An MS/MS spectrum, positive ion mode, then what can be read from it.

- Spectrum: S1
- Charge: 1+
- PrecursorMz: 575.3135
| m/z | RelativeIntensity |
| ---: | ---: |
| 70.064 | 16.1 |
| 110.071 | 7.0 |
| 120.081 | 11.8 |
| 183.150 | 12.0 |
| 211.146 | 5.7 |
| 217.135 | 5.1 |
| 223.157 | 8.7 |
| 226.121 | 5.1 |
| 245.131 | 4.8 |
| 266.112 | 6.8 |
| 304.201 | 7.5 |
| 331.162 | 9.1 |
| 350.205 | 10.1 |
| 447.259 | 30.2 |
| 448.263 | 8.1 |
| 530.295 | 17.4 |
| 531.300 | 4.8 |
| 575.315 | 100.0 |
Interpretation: Likely formula C26H44N6O7 ([M+Na]+, ion C26H44N6NaO7+). RT = 224 s.
Possible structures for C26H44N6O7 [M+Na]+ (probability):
CC(C)CC(N)C(=O)N1CCCC1C(=O)NC(C(=O)N1CCCC1C(=O)NC(CCC(N)=O)C(=O)O)C(C)C: 28%
CCC(C)C(N)C(=O)N1CCCC1C(=O)NC(C(=O)N1CCCC1C(=O)NC(CCC(N)=O)C(=O)O)C(C)C (in silico): 5%
other: 67%
Assigned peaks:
70.064 C4H8N+
110.071 C5H8N3+
217.135 C13H17N2O+
223.157 C11H19N4O+
226.121 C13H17NNaO+
266.112 C10H17N3NaO4+
530.295 C25H41N5NaO6+ (CH3NO lost)
575.315 precursor

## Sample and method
Organism: Burkholderia
Acquired on: impact
Preparation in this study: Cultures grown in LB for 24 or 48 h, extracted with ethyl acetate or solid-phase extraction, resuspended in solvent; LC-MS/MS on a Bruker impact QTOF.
Time: 24 h
Extract: solid-phase extraction
Strain: Burkholderia thailandensis E264
Medium: LB
Dataset: Burkholderia trimethoprim LB
